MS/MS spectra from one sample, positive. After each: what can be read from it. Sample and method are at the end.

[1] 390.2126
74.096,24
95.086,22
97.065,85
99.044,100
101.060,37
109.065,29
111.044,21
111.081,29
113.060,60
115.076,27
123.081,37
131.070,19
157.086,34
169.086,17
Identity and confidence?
Composition C18H32NO8+; not identified further. (p = 0.91). tR 5.6 min.
Fragment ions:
  m/z 95.086 C7H11+
  m/z 97.065 C6H9O+
  m/z 99.044 C5H7O2+
  m/z 101.060 C5H9O2+
  m/z 109.065 C7H9O+
  m/z 111.044 C6H7O2+
  m/z 111.081 C7H11O+
  m/z 113.060 C6H9O2+
  m/z 115.076 C6H11O2+
  m/z 131.070 C6H11O3+
  m/z 157.086 C8H13O3+
  m/z 169.086 C9H13O3+

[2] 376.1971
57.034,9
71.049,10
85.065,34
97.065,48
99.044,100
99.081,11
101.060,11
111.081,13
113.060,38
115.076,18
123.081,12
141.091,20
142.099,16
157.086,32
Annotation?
Composition C17H30NO8+; not identified further. (p = 0.94). tR 5.7 min.
Fragment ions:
  m/z 57.034 C3H5O+
  m/z 71.049 C4H7O+
  m/z 85.065 C5H9O+
  m/z 97.065 C6H9O+
  m/z 99.044 C5H7O2+
  m/z 99.081 C6H11O+
  m/z 101.060 C5H9O2+
  m/z 111.081 C7H11O+
  m/z 113.060 C6H9O2+
  m/z 115.076 C6H11O2+
  m/z 141.091 C8H13O2+
  m/z 157.086 C8H13O3+

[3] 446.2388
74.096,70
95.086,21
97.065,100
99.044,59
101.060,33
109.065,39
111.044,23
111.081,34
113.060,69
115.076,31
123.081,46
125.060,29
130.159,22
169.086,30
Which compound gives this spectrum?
Composition C21H36NO9+; not identified further. (p = 0.97). tR 5.7 min.
Fragment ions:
  m/z 95.086 C7H11+
  m/z 97.065 C6H9O+
  m/z 99.044 C5H7O2+
  m/z 101.060 C5H9O2+
  m/z 109.065 C7H9O+
  m/z 111.044 C6H7O2+
  m/z 111.081 C7H11O+
  m/z 113.060 C6H9O2+
  m/z 115.076 C6H11O2+
  m/z 125.060 C7H9O2+
  m/z 169.086 C9H13O3+

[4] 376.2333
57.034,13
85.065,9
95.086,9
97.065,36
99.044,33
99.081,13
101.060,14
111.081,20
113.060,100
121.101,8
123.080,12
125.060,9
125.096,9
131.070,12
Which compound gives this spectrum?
Ion C18H34NO7+, likely [M+NH4]+ of C18H30O7; structure open. (p = 0.94). tR 5.7 min.
Fragment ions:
  m/z 57.034 C3H5O+
  m/z 85.065 C5H9O+
  m/z 95.086 C7H11+
  m/z 97.065 C6H9O+
  m/z 99.044 C5H7O2+
  m/z 99.081 C6H11O+
  m/z 101.060 C5H9O2+
  m/z 111.081 C7H11O+
  m/z 113.060 C6H9O2+
  m/z 121.101 C9H13+
  m/z 125.060 C7H9O2+
  m/z 125.096 C8H13O+
  m/z 131.070 C6H11O3+

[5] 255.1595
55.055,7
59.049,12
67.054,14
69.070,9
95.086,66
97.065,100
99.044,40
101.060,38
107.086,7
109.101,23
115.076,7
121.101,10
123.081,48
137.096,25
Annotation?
Composition C14H23O4+; not identified further. (p = 0.99). tR 5.7 min.
Fragment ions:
  m/z 55.055 C4H7+
  m/z 59.049 C3H7O+
  m/z 67.054 C5H7+
  m/z 69.070 C5H9+
  m/z 95.086 C7H11+
  m/z 97.065 C6H9O+
  m/z 99.044 C5H7O2+
  m/z 101.060 C5H9O2+
  m/z 107.086 C8H11+
  m/z 109.101 C8H13+
  m/z 115.076 C6H11O2+
  m/z 121.101 C9H13+
  m/z 137.096 C9H13O+

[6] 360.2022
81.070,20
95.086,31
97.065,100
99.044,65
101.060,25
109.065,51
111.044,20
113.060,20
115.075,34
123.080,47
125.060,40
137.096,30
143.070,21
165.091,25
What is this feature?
Composition C17H30NO7+; not identified further. (p = 0.92). tR 5.7 min.
Fragment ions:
  m/z 81.070 C6H9+
  m/z 95.086 C7H11+
  m/z 97.065 C6H9O+
  m/z 99.044 C5H7O2+
  m/z 101.060 C5H9O2+
  m/z 109.065 C7H9O+
  m/z 111.044 C6H7O2+
  m/z 113.060 C6H9O2+
  m/z 115.075 C6H11O2+
  m/z 125.060 C7H9O2+
  m/z 137.096 C9H13O+
  m/z 143.070 C7H11O3+
  m/z 165.091 C10H13O2+

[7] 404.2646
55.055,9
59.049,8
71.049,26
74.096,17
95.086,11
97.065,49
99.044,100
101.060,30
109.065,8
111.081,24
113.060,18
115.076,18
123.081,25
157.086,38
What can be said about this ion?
Ion C20H38NO7+, likely [M+NH4]+ of C20H34O7; structure open. (p = 0.96). tR 5.7 min.
Fragment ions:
  m/z 55.055 C4H7+
  m/z 59.049 C3H7O+
  m/z 71.049 C4H7O+
  m/z 95.086 C7H11+
  m/z 97.065 C6H9O+
  m/z 99.044 C5H7O2+
  m/z 101.060 C5H9O2+
  m/z 109.065 C7H9O+
  m/z 111.081 C7H11O+
  m/z 113.060 C6H9O2+
  m/z 115.076 C6H11O2+
  m/z 157.086 C8H13O3+

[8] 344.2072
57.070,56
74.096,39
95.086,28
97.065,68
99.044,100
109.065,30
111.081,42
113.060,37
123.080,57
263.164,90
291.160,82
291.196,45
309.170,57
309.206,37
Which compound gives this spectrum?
Composition C17H30NO6+; not identified further. (p = 0.97). tR 5.8 min.
Fragment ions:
  m/z 57.070 C4H9+
  m/z 95.086 C7H11+
  m/z 97.065 C6H9O+
  m/z 99.044 C5H7O2+
  m/z 109.065 C7H9O+
  m/z 111.081 C7H11O+
  m/z 113.060 C6H9O2+
  m/z 263.164 C16H23O3+
  m/z 291.160 C17H23O4+
  m/z 309.170 C17H25O5+

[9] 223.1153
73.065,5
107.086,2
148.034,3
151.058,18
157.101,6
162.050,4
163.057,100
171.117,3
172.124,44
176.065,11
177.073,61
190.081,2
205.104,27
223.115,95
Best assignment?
Ion C13H19OS+, likely [M+H]+ of C13H18OS; structure open. (p = 0.92). tR 5.8 min.
Fragment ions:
  m/z 73.065 C4H9O+
  m/z 151.058 C9H11S+
  m/z 157.101 C12H13+
  m/z 163.057 C10H11S+
  m/z 172.124 C13H16+•
  m/z 176.065 C11H12S+•
  m/z 177.073 C11H13S+
  m/z 205.104 C13H17S+
  m/z 223.115 C13H19OS+ (precursor)

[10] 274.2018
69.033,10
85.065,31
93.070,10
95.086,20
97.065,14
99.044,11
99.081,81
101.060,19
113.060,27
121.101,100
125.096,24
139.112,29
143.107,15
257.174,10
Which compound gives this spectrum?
Composition C14H28NO4+; not identified further. (p = 0.98). tR 5.8 min.
Fragment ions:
  m/z 69.033 C4H5O+
  m/z 85.065 C5H9O+
  m/z 93.070 C7H9+
  m/z 95.086 C7H11+
  m/z 97.065 C6H9O+
  m/z 99.044 C5H7O2+
  m/z 99.081 C6H11O+
  m/z 101.060 C5H9O2+
  m/z 113.060 C6H9O2+
  m/z 121.101 C9H13+
  m/z 125.096 C8H13O+
  m/z 139.112 C9H15O+
  m/z 143.107 C8H15O2+
  m/z 257.174 C14H25O4+

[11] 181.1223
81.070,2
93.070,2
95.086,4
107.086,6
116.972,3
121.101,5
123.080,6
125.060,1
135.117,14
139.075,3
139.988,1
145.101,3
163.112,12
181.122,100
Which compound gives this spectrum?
Neutral formula C11H16O2 ([M+H]+); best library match Dihydroactinidiolide, SMILES CC1(C)CCCC2(C)OC(=O)C=C12. Belongs to Benzofurans. tR 5.8 min.
Fragment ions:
  m/z 81.070 C6H9+
  m/z 93.070 C7H9+
  m/z 95.086 C7H11+
  m/z 107.086 C8H11+
  m/z 121.101 C9H13+
  m/z 125.060 C7H9O2+
  m/z 135.117 C10H15+
  m/z 139.075 C8H11O2+
  m/z 145.101 C11H13+
  m/z 163.112 C11H15O+
  m/z 181.122 C11H17O2+ (precursor)

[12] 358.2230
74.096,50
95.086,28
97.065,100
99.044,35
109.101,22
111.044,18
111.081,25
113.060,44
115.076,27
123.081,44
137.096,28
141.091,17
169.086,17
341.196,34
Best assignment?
Tentative composition C18H32NO6+. (p = 0.89). tR 5.9 min.
Fragment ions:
  m/z 95.086 C7H11+
  m/z 97.065 C6H9O+
  m/z 99.044 C5H7O2+
  m/z 109.101 C8H13+
  m/z 111.044 C6H7O2+
  m/z 111.081 C7H11O+
  m/z 113.060 C6H9O2+
  m/z 115.076 C6H11O2+
  m/z 137.096 C9H13O+
  m/z 141.091 C8H13O2+
  m/z 169.086 C9H13O3+
  m/z 341.196 C18H29O6+

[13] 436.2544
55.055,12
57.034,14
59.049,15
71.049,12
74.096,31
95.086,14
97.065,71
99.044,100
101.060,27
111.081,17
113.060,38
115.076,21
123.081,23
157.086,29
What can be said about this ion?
Composition C20H38NO9+; not identified further. (p = 0.96). tR 5.9 min.
Fragment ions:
  m/z 55.055 C4H7+
  m/z 57.034 C3H5O+
  m/z 59.049 C3H7O+
  m/z 71.049 C4H7O+
  m/z 95.086 C7H11+
  m/z 97.065 C6H9O+
  m/z 99.044 C5H7O2+
  m/z 101.060 C5H9O2+
  m/z 111.081 C7H11O+
  m/z 113.060 C6H9O2+
  m/z 115.076 C6H11O2+
  m/z 157.086 C8H13O3+

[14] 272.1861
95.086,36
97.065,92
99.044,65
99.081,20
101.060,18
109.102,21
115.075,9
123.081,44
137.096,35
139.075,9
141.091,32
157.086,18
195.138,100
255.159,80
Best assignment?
Composition C14H26NO4+; not identified further. (p = 0.98). tR 6.0 min.
Fragment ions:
  m/z 95.086 C7H11+
  m/z 97.065 C6H9O+
  m/z 99.044 C5H7O2+
  m/z 99.081 C6H11O+
  m/z 101.060 C5H9O2+
  m/z 109.102 C8H13+
  m/z 115.075 C6H11O2+
  m/z 137.096 C9H13O+
  m/z 139.075 C8H11O2+
  m/z 141.091 C8H13O2+
  m/z 157.086 C8H13O3+
  m/z 195.138 C12H19O2+
  m/z 255.159 C14H23O4+

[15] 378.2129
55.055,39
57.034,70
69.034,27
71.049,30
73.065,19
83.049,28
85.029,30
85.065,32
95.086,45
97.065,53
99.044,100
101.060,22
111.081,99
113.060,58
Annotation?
Composition C17H32NO8+; not identified further. (p = 0.91). tR 6.0 min.
Fragment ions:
  m/z 55.055 C4H7+
  m/z 57.034 C3H5O+
  m/z 69.034 C4H5O+
  m/z 71.049 C4H7O+
  m/z 73.065 C4H9O+
  m/z 83.049 C5H7O+
  m/z 85.029 C4H5O2+
  m/z 85.065 C5H9O+
  m/z 95.086 C7H11+
  m/z 97.065 C6H9O+
  m/z 99.044 C5H7O2+
  m/z 101.060 C5H9O2+
  m/z 111.081 C7H11O+
  m/z 113.060 C6H9O2+
Chance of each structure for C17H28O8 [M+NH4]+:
  C(OCC(COCC1CO1)(COCC1CO1)COCC1CO1)C1CO1 23%
  not listed 77%

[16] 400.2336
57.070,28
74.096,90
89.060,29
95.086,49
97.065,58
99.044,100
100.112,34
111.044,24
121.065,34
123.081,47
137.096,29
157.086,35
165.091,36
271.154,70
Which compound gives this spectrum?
Composition C20H34NO7+; not identified further. (p = 0.99). tR 6.1 min.
Fragment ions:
  m/z 57.070 C4H9+
  m/z 89.060 C4H9O2+
  m/z 95.086 C7H11+
  m/z 97.065 C6H9O+
  m/z 99.044 C5H7O2+
  m/z 111.044 C6H7O2+
  m/z 121.065 C8H9O+
  m/z 137.096 C9H13O+
  m/z 157.086 C8H13O3+
  m/z 165.091 C10H13O2+
  m/z 271.154 C14H23O5+

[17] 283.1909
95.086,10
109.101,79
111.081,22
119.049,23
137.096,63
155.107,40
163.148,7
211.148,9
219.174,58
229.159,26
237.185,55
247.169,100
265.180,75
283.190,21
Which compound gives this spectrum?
Composition C16H27O4+; not identified further. (p = 0.99). tR 6.1 min.
Fragment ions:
  m/z 95.086 C7H11+
  m/z 109.101 C8H13+
  m/z 111.081 C7H11O+
  m/z 119.049 C8H7O+
  m/z 137.096 C9H13O+
  m/z 155.107 C9H15O2+
  m/z 163.148 C12H19+
  m/z 211.148 C16H19+
  m/z 219.174 C15H23O+
  m/z 229.159 C16H21O+
  m/z 237.185 C15H25O2+
  m/z 247.169 C16H23O2+
  m/z 265.180 C16H25O3+
  m/z 283.190 C16H27O4+ (precursor)

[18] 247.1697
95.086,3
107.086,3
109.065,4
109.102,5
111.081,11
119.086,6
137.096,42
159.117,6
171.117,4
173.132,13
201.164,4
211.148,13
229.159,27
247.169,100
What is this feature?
Composition C16H23O2+; not identified further. (p = 1.00) Co-elutes with scan 17, which gives this ion as a fragment: possibly formed in the source. tR 6.1 min.
Fragment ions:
  m/z 95.086 C7H11+
  m/z 107.086 C8H11+
  m/z 109.065 C7H9O+
  m/z 109.102 C8H13+
  m/z 111.081 C7H11O+
  m/z 119.086 C9H11+
  m/z 137.096 C9H13O+
  m/z 159.117 C12H15+
  m/z 171.117 C13H15+
  m/z 173.132 C13H17+
  m/z 201.164 C15H21+
  m/z 211.148 C16H19+
  m/z 229.159 C16H21O+
  m/z 247.169 C16H23O2+ (precursor)

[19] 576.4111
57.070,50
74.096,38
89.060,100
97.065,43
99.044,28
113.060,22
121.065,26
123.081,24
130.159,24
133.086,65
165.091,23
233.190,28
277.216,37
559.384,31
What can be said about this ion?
Composition C30H58NO9+; not identified further. (p = 0.99). tR 6.2 min.
Fragment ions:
  m/z 57.070 C4H9+
  m/z 89.060 C4H9O2+
  m/z 97.065 C6H9O+
  m/z 99.044 C5H7O2+
  m/z 113.060 C6H9O2+
  m/z 121.065 C8H9O+
  m/z 133.086 C6H13O3+
  m/z 165.091 C10H13O2+
  m/z 233.190 C16H25O+
  m/z 277.216 C18H29O2+
  m/z 559.384 C30H55O9+

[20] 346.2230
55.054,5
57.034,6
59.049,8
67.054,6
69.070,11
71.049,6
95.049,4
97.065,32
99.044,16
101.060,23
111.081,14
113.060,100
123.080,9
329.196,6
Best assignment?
Ion C17H32NO6+, likely [M+NH4]+ of C17H28O6; structure open. (p = 0.87). tR 6.2 min.
Fragment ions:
  m/z 55.054 C4H7+
  m/z 57.034 C3H5O+
  m/z 59.049 C3H7O+
  m/z 67.054 C5H7+
  m/z 69.070 C5H9+
  m/z 71.049 C4H7O+
  m/z 95.049 C6H7O+
  m/z 97.065 C6H9O+
  m/z 99.044 C5H7O2+
  m/z 101.060 C5H9O2+
  m/z 111.081 C7H11O+
  m/z 113.060 C6H9O2+
  m/z 329.196 C17H29O6+
Chance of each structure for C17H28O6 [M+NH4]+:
  C=CCOCC(COCC=C)(COCC1CO1)COCC1CO1 11%
  not listed 89%

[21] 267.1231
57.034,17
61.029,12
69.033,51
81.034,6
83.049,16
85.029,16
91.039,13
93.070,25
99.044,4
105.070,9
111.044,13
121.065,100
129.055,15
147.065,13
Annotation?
Composition C14H19O5+; not identified further. (p = 1.00). tR 6.2 min.
Fragment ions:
  m/z 57.034 C3H5O+
  m/z 61.029 C2H5O2+
  m/z 69.033 C4H5O+
  m/z 81.034 C5H5O+
  m/z 83.049 C5H7O+
  m/z 85.029 C4H5O2+
  m/z 91.039 C3H7O3+
  m/z 93.070 C7H9+
  m/z 99.044 C5H7O2+
  m/z 105.070 C8H9+
  m/z 111.044 C6H7O2+
  m/z 121.065 C8H9O+
  m/z 129.055 C6H9O3+
  m/z 147.065 C6H11O4+
Chance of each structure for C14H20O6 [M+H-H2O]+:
  Cc1ccc(C2OC(CO)C(O)C(C(O)CO)O2)cc1 6%
  Cc1ccc(C2OCC(O)C(C(O)C(O)CO)O2)cc1 6%
  not listed 88%

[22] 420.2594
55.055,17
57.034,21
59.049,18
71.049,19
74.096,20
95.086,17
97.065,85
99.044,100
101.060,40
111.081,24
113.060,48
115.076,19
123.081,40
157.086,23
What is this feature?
Ion C20H38NO8+, likely [M+NH4]+ of C20H34O8; structure open. (p = 0.93). tR 6.2 min.
Fragment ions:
  m/z 55.055 C4H7+
  m/z 57.034 C3H5O+
  m/z 59.049 C3H7O+
  m/z 71.049 C4H7O+
  m/z 95.086 C7H11+
  m/z 97.065 C6H9O+
  m/z 99.044 C5H7O2+
  m/z 101.060 C5H9O2+
  m/z 111.081 C7H11O+
  m/z 113.060 C6H9O2+
  m/z 115.076 C6H11O2+
  m/z 157.086 C8H13O3+

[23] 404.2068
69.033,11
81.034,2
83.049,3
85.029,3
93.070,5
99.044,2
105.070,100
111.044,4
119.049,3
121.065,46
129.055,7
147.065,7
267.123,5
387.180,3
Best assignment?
Ion C22H30NO6+, likely [M+NH4]+ of C22H26O6; structure open. (p = 0.98). tR 6.2 min.
Fragment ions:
  m/z 69.033 C4H5O+
  m/z 93.070 C7H9+
  m/z 105.070 C8H9+
  m/z 111.044 C6H7O2+
  m/z 121.065 C8H9O+
  m/z 129.055 C6H9O3+
  m/z 147.065 C6H11O4+
  m/z 267.123 C14H19O5+
Chance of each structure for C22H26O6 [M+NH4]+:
  Cc1ccc(C2OC3COC(c4ccc(C)cc4)OC3C(C(O)CO)O2)cc1 47%
  Cc1ccc(C2OCC(C(O)C(O)C3COC(c4ccc(C)cc4)O3)O2)cc1 9%
  Cc1ccccc1C1OC2COC(c3ccccc3C)OC2C(C(O)CO)O1 4%
  Cc1ccc(C2OCC(C3OC(c4ccc(C)cc4)OC3C(O)CO)O2)cc1 3%
  not listed 37%

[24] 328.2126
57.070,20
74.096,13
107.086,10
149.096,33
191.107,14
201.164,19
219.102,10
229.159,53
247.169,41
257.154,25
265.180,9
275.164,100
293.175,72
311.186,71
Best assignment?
Composition C17H30NO5+; not identified further. (p = 1.00). tR 6.3 min.
Fragment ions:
  m/z 57.070 C4H9+
  m/z 107.086 C8H11+
  m/z 149.096 C10H13O+
  m/z 201.164 C15H21+
  m/z 229.159 C16H21O+
  m/z 247.169 C16H23O2+
  m/z 257.154 C17H21O2+
  m/z 265.180 C16H25O3+
  m/z 275.164 C17H23O3+
  m/z 293.175 C17H25O4+
  m/z 311.186 C17H27O5+

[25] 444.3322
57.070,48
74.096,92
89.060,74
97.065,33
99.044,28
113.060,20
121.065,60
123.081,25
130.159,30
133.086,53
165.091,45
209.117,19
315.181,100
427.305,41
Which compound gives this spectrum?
Composition C24H46NO6+; not identified further. (p = 0.98). tR 6.4 min.
Fragment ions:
  m/z 57.070 C4H9+
  m/z 97.065 C6H9O+
  m/z 99.044 C5H7O2+
  m/z 113.060 C6H9O2+
  m/z 121.065 C8H9O+
  m/z 165.091 C10H13O2+
  m/z 209.117 C12H17O3+
  m/z 315.181 C16H27O6+
  m/z 427.305 C24H43O6+

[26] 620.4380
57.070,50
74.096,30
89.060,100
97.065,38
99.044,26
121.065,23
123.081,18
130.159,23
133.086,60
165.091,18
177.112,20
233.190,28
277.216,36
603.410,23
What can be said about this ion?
Composition C32H62NO10+; not identified further. (p = 0.99). tR 6.4 min.
Fragment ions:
  m/z 57.070 C4H9+
  m/z 89.060 C4H9O2+
  m/z 97.065 C6H9O+
  m/z 99.044 C5H7O2+
  m/z 121.065 C8H9O+
  m/z 133.086 C6H13O3+
  m/z 165.091 C10H13O2+
  m/z 177.112 C8H17O4+
  m/z 233.190 C16H25O+
  m/z 277.216 C18H29O2+
  m/z 603.410 C32H59O10+

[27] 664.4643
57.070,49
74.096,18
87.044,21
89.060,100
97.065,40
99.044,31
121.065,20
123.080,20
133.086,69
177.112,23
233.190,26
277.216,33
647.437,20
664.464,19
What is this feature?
Ion C34H66NO11+, likely [M+NH4]+ of C34H62O11; structure open. (p = 0.94). tR 6.4 min.
Fragment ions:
  m/z 57.070 C4H9+
  m/z 87.044 C4H7O2+
  m/z 89.060 C4H9O2+
  m/z 97.065 C6H9O+
  m/z 99.044 C5H7O2+
  m/z 121.065 C8H9O+
  m/z 133.086 C6H13O3+
  m/z 177.112 C8H17O4+
  m/z 233.190 C16H25O+
  m/z 277.216 C18H29O2+
  m/z 647.437 C34H63O11+
  m/z 664.464 C34H66NO11+ (precursor)
Chance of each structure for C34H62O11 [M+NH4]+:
  Oxtoxynol-10, CC(C)(C)CC(C)(C)c1ccc(OCCOCCOCCOCCOCCOCCOCCOCCOCCOCCO)cc1 48%
  CCCCCCCCc1ccc(OCCOCCOCCOCCOCCOCCOCCOCCOCCOCCO)cc1 10%
  not listed 42%

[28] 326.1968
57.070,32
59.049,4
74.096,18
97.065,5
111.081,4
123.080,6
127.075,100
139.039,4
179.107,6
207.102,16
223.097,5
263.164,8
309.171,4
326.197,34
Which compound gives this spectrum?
Tentative composition C17H28NO5+. (p = 0.82). tR 6.4 min.
Fragment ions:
  m/z 57.070 C4H9+
  m/z 97.065 C6H9O+
  m/z 111.081 C7H11O+
  m/z 127.075 C7H11O2+
  m/z 139.039 C7H7O3+
  m/z 179.107 C11H15O2+
  m/z 207.102 C12H15O3+
  m/z 223.097 C12H15O4+
  m/z 263.164 C16H23O3+
  m/z 309.171 C17H25O5+
  m/z 326.197 C17H28NO5+ (precursor)

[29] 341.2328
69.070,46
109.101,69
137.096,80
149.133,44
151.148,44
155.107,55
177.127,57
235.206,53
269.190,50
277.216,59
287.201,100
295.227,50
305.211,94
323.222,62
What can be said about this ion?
Composition C19H33O5+; not identified further. (p = 0.92). tR 6.4 min.
Fragment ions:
  m/z 69.070 C5H9+
  m/z 109.101 C8H13+
  m/z 137.096 C9H13O+
  m/z 149.133 C11H17+
  m/z 151.148 C11H19+
  m/z 155.107 C9H15O2+
  m/z 177.127 C12H17O+
  m/z 235.206 C16H27O+
  m/z 269.190 C19H25O+
  m/z 277.216 C18H29O2+
  m/z 287.201 C19H27O2+
  m/z 295.227 C18H31O3+
  m/z 305.211 C19H29O3+
  m/z 323.222 C19H31O4+

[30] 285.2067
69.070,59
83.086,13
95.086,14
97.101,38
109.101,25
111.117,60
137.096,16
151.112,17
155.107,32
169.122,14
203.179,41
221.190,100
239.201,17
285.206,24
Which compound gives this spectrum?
Composition C16H29O4+; not identified further. (p = 0.99). tR 6.5 min.
Fragment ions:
  m/z 69.070 C5H9+
  m/z 83.086 C6H11+
  m/z 95.086 C7H11+
  m/z 97.101 C7H13+
  m/z 109.101 C8H13+
  m/z 111.117 C8H15+
  m/z 137.096 C9H13O+
  m/z 151.112 C10H15O+
  m/z 155.107 C9H15O2+
  m/z 169.122 C10H17O2+
  m/z 203.179 C15H23+
  m/z 221.190 C15H25O+
  m/z 239.201 C15H27O2+
  m/z 285.206 C16H29O4+ (precursor)

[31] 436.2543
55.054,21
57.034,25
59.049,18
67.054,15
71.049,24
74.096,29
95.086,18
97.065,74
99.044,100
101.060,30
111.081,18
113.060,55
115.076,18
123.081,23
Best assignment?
Composition C20H38NO9+; not identified further. (p = 0.96). tR 6.5 min.
Fragment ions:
  m/z 55.054 C4H7+
  m/z 57.034 C3H5O+
  m/z 59.049 C3H7O+
  m/z 67.054 C5H7+
  m/z 71.049 C4H7O+
  m/z 95.086 C7H11+
  m/z 97.065 C6H9O+
  m/z 99.044 C5H7O2+
  m/z 101.060 C5H9O2+
  m/z 111.081 C7H11O+
  m/z 113.060 C6H9O2+
  m/z 115.076 C6H11O2+

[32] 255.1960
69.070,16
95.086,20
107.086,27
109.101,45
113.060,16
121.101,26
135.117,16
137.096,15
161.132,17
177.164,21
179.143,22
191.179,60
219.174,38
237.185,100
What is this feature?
Composition C15H27O3+; not identified further. (p = 1.00). tR 6.5 min.
Fragment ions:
  m/z 69.070 C5H9+
  m/z 95.086 C7H11+
  m/z 107.086 C8H11+
  m/z 109.101 C8H13+
  m/z 113.060 C6H9O2+
  m/z 121.101 C9H13+
  m/z 135.117 C10H15+
  m/z 137.096 C9H13O+
  m/z 161.132 C12H17+
  m/z 177.164 C13H21+
  m/z 179.143 C12H19O+
  m/z 191.179 C14H23+
  m/z 219.174 C15H23O+
  m/z 237.185 C15H25O2+

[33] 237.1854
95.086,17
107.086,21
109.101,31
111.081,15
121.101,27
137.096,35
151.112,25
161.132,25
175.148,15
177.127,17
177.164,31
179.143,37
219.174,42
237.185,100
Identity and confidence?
Composition C15H25O2+; not identified further. Likely class: Prenol lipids. (p = 1.00). tR 6.5 min.
Fragment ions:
  m/z 95.086 C7H11+
  m/z 107.086 C8H11+
  m/z 109.101 C8H13+
  m/z 111.081 C7H11O+
  m/z 121.101 C9H13+
  m/z 137.096 C9H13O+
  m/z 151.112 C10H15O+
  m/z 161.132 C12H17+
  m/z 175.148 C13H19+
  m/z 177.127 C12H17O+
  m/z 177.164 C13H21+
  m/z 179.143 C12H19O+
  m/z 219.174 C15H23O+
  m/z 237.185 C15H25O2+ (precursor)

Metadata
Species named by the depositors: Cyanobacteria
MS platform: Q Exactive
Preparation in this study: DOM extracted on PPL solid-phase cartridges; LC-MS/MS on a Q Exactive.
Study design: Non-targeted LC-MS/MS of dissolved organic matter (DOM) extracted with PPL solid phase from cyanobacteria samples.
Material: dissolved organic matter PPL extract
Extract: PPL solid phase extraction
Study: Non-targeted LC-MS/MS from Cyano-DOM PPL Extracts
